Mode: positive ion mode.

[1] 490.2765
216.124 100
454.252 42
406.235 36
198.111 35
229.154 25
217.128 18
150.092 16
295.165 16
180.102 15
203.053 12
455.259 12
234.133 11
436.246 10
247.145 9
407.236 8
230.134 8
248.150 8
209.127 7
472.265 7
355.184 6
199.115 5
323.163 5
Likely formula C22H39N3O9 ([M+H]+, ion C22H40N3O9+). (p = 0.96). RT = 3.1 min.
Candidates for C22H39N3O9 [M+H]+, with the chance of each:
  CC(C)CC(NC(=O)C1CCCN1C(=O)C(NCC(=O)C(O)C(O)C(O)CO)C(C)C)C(=O)O (in silico) 0.06
  CCC(C)C(NC(=O)C1CCCN1C(=O)C(NCC(=O)C(O)C(O)C(O)CO)C(C)C)C(=O)O (in silico) 0.05
  other 0.89

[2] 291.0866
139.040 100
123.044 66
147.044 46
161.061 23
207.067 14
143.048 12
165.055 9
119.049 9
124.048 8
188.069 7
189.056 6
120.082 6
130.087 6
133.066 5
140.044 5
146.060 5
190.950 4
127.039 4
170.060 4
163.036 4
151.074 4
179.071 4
[M+H]+ of epicatechin (C15H14O6); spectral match. Oc1cc(O)c2c(c1)OC(c1ccc(O)c(O)c1)C(O)C2 Ambiguous: 3`,4,4`,5,7-Pentahydroxyflavan (Oc1cc(O)c2c(c1)OC(c1ccc(O)c(O)c1)CC2O) fits too. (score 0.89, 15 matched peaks). RT = 1.4 min

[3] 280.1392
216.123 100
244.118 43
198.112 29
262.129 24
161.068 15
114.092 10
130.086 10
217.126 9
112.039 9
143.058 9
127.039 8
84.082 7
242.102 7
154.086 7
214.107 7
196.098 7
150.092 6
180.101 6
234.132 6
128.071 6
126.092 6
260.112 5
Likely formula C11H21NO7 ([M+H]+, ion C11H22NO7+). (p = 0.99). RT = 0.3 min.
Candidates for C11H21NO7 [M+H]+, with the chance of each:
  CC(C)C(NCC(=O)C(O)C(O)C(O)CO)C(=O)O 0.22
  N-(1-Deoxy-1-fructosyl)valine, CC(C)C(NCC1(O)OC(CO)C(O)C1O)C(=O)O 0.20
  N-(1-deoxy-fructopyranos-1-yl)-valine betaine, CC(C)C(NCC1(O)OCC(O)C(O)C1O)C(=O)O 0.19
  CC(C)C(NC(C=O)C(O)C(O)C(O)CO)C(=O)O 0.08
  other 0.31

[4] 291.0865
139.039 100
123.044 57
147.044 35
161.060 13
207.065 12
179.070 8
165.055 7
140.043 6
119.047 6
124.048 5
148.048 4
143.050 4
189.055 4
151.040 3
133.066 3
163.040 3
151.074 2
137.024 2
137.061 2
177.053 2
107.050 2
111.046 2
[M+H]+, C15H14O6, Oc1cc(O)c2c(c1)OC(c1ccc(O)c(O)c1)C(O)C2, epicatechin [level 2] Alternative with the same formula: 3`,4,4`,5,7-Pentahydroxyflavan (Oc1cc(O)c2c(c1)OC(c1ccc(O)c(O)c1)CC2O). RT = 3.0 min

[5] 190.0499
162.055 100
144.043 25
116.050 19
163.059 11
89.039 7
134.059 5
Level 2: Kynurenic acid | C10H7NO3 | [M+H]+ | O=C(O)c1cc(=O)c2ccccc2[nH]1 Alternative with the same formula: 1-oxo-1,2-dihydroisoquinoline-3-carboxylic acid (O=C(O)c1cc2ccccc2c(=O)[nH]1). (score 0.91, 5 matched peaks). RT = 1.2 min

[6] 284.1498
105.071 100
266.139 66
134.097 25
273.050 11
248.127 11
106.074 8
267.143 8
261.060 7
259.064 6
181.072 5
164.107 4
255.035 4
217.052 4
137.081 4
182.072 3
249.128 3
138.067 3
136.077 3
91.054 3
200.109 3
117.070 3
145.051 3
Likely formula C14H21NO5 ([M+H]+, ion C14H22NO5+). (p = 0.96). RT = 0.7 min

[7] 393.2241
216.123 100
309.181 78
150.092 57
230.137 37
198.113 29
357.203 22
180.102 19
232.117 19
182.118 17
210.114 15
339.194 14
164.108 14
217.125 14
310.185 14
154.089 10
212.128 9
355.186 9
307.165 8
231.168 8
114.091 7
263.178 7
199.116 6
Likely formula C17H32N2O8 ([M+H]+, ion C17H33N2O8+). (p = 0.96). RT = 1.4 min

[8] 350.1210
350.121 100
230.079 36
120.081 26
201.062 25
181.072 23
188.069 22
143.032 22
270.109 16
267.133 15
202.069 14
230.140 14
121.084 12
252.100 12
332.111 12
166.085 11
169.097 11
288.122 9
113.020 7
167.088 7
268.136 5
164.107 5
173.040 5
Likely formula C15H21NO7 ([M+Na]+, ion C15H21NNaO7+). (p = 0.95). RT = 0.6 min

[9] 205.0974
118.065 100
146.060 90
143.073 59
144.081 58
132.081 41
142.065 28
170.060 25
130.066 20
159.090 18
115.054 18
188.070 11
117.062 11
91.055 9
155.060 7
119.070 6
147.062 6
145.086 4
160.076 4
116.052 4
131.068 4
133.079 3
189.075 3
Tryptophan, C11H12N2O2, [M+H]+, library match (level 2). SMILES NC(Cc1c[nH]c2ccccc12)C(=O)O. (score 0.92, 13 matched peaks). RT = 0.9 min

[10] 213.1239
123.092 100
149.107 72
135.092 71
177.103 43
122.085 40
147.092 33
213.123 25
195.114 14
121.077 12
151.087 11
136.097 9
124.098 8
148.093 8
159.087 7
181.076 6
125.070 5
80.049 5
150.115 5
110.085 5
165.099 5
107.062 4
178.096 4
Likely formula C10H16N2O3 ([M+H]+, ion C10H17N2O3+). (p = 0.99). RT = 0.7 min.
Candidates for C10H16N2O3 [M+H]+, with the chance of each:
  4-(5,6-dimethylpyrazin-2-yl)butane-1,2,3-triol, Cc1ncc(CC(O)C(O)CO)nc1C 0.13
  Cc1cnc(C)c(CC(O)C(O)CO)n1 (in silico) 0.06
  Cc1cnc(CC(O)C(O)CO)c(C)n1 (in silico) 0.03
  other 0.78

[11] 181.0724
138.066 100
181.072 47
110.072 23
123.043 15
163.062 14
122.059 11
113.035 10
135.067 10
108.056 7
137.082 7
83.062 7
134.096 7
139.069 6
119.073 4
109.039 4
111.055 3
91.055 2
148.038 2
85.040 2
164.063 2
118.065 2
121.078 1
Neutral formula C7H8N4O2 ([M+H]+); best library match Theobromine, SMILES Cn1cnc2c1c(=O)[nH]c(=O)n2C. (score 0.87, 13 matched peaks). RT = 0.5 min

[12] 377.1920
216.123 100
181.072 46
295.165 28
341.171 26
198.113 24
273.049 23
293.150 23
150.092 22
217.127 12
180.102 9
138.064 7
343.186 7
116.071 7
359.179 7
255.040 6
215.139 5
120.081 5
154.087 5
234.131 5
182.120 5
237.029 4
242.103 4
Likely formula C16H28N2O8 ([M+H]+, ion C16H29N2O8+). (p = 0.96). RT = 0.6 min.
Candidates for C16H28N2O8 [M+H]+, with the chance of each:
  CC(C)C(NCC(=O)C(O)C(O)C(O)CO)C(=O)N1CCCC1C(=O)O (in silico) 0.17
  other 0.83

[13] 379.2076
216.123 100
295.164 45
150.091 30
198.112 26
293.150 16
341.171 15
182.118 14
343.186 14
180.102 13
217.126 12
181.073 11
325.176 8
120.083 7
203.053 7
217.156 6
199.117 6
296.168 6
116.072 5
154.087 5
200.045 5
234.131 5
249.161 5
Likely formula C16H30N2O8 ([M+H]+, ion C16H31N2O8+). Likely class: Carboxylic acids and derivatives. (p = 0.97). RT = 0.5 min.
Candidates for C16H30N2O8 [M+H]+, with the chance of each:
  CC(C)C(NC(=O)C(NCC(=O)C(O)C(O)C(O)CO)C(C)C)C(=O)O (in silico) 0.10
  CC(C)C(NC(=O)C(NCC1(O)OCC(O)C(O)C1O)C(C)C)C(=O)O (in silico) 0.04
  other 0.86

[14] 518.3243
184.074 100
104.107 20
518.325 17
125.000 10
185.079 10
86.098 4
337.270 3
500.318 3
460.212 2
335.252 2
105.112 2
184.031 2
[M+H]+ of LPC 18:3, C26H48NO7P (rule-based lipid annotation). RT = 6.5 min

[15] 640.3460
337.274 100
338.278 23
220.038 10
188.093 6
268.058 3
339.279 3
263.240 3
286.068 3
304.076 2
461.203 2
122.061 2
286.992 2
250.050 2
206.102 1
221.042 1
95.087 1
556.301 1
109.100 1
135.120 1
Ion formula C29H55NO12P+; adduct and structure open. Likely class: Glycerophospholipids. (p = 1.00). RT = 6.5 min

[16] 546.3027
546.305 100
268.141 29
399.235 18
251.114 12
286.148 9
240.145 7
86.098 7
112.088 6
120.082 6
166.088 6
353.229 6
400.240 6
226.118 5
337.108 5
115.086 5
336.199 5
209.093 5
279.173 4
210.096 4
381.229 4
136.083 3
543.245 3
Likely formula C26H39N7O6 ([M+H]+, ion C26H40N7O6+). Likely class: Polypeptides. (p = 0.94). RT = 3.9 min.
Candidates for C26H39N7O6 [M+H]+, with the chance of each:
  CC(C)CC(NC(=O)C(CCCNC(=N)N)NC(=O)C1CCC(=O)N1)C(=O)NC(Cc1ccccc1)C(=O)O (in silico) 0.09
  CCC(C)C(NC(=O)C(CCCNC(=N)N)NC(=O)C1CCC(=O)N1)C(=O)NC(Cc1ccccc1)C(=O)O (in silico) 0.08
  other 0.83

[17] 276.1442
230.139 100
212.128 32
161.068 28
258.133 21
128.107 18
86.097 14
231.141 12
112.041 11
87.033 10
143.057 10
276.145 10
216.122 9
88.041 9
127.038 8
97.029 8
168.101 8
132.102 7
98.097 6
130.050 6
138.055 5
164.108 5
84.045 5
Ion formula C12H22NO6+; adduct and structure open. (p = 1.00). RT = 0.4 min.
Candidates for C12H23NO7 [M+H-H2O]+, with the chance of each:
  CC(C)CC(NCC(=O)C(O)C(O)C(O)CO)C(=O)O 0.18
  CC(C)CC(NC(C=O)C(O)C(O)C(O)CO)C(=O)O 0.16
  other 0.66

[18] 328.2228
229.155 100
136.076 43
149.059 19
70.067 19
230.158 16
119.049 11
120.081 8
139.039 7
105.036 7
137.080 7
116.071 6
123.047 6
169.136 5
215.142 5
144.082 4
Likely formula C16H29N3O4 ([M+H]+, ion C16H30N3O4+). (p = 0.94). RT = 3.0 min.
Candidates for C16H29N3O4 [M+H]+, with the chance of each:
  Diprotin B, CC(C)CC(NC(=O)C1CCCN1C(=O)C(N)C(C)C)C(=O)O 0.31
  CCC(C)C(NC(=O)C1CCCN1C(=O)C(N)C(C)C)C(=O)O 0.10
  other 0.59

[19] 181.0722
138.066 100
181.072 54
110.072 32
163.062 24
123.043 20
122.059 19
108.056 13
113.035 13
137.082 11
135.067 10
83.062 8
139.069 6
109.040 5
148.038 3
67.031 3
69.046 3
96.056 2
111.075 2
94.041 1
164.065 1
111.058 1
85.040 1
[M+H]+ of Theobromine (C7H8N4O2); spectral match. Cn1cnc2c1c(=O)[nH]c(=O)n2C. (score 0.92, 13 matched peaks). RT = 0.6 min

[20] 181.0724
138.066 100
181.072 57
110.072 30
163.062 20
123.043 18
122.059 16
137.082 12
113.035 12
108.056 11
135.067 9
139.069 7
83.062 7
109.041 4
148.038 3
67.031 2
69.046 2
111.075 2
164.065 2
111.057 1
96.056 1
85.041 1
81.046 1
C7H8N4O2, seen as [M+H]+. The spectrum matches Theobromine, Cn1cnc2c1c(=O)[nH]c(=O)n2C (MSI level 2). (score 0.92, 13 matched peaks). RT = 0.5 min

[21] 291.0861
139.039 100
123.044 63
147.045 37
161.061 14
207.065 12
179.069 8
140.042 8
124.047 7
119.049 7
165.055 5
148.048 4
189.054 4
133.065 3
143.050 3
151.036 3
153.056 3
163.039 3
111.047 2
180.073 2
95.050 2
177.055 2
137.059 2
epicatechin, C15H14O6, [M+H]+, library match (level 2). SMILES Oc1cc(O)c2c(c1)OC(c1ccc(O)c(O)c1)C(O)C2 Could also be 3`,4,4`,5,7-Pentahydroxyflavan (Oc1cc(O)c2c(c1)OC(c1ccc(O)c(O)c1)CC2O). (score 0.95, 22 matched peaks). RT = 3.0 min

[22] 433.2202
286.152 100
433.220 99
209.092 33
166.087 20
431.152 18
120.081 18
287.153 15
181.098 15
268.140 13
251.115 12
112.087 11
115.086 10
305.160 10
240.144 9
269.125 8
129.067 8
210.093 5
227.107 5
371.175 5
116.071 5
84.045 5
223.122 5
Likely formula C20H28N6O5 ([M+H]+, ion C20H29N6O5+). Likely class: Polypeptides. (p = 0.96). RT = 2.9 min.
Candidates, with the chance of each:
  N=C(N)NCCCC(NC(=O)C1CCC(=O)N1)C(=O)NC(Cc1ccccc1)C(=O)O as [M+H]+ (in silico) 0.14
  Glu-Arg-Phe, NC(N)=NCCCC(NC(=O)C(N)CCC(=O)O)C(=O)NC(Cc1ccccc1)C(=O)O as [M+H-H2O]+ 0.04
  other 0.82

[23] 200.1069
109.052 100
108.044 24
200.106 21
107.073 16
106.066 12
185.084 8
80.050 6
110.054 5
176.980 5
Likely formula C13H13NO ([M+H]+, ion C13H14NO+). Likely class: Benzene and substituted derivatives. (p = 1.00). RT = 5.6 min

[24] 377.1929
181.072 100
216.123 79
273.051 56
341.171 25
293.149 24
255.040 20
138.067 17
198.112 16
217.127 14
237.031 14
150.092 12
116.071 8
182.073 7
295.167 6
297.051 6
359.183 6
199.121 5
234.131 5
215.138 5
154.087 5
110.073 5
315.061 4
Likely formula C16H28N2O8 ([M+H]+, ion C16H29N2O8+). (p = 0.95). RT = 0.7 min.
Candidates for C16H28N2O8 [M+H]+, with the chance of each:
  CC(C)C(NCC(=O)C(O)C(O)C(O)CO)C(=O)N1CCCC1C(=O)O (in silico) 0.17
  other 0.83

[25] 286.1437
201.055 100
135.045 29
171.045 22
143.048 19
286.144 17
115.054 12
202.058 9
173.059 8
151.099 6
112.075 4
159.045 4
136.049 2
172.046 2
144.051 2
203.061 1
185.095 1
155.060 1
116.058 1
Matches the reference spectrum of Piperine. Formula C17H19NO3, ion [M+H]+, structure O=C(C=CC=Cc1ccc2c(c1)OCO2)N1CCCCC1. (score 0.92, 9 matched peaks). RT = 6.0 min

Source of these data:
Source given for the study: food metagenome
Instrument: maXis
Preparation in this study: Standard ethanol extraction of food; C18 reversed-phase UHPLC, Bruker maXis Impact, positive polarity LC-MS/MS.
Run details: extract: ethanol; material: food; method: C18 RP-UHPLC, positive polarity, maXis Impact
Title: GFOP - Food - Plate9 complex
MassIVE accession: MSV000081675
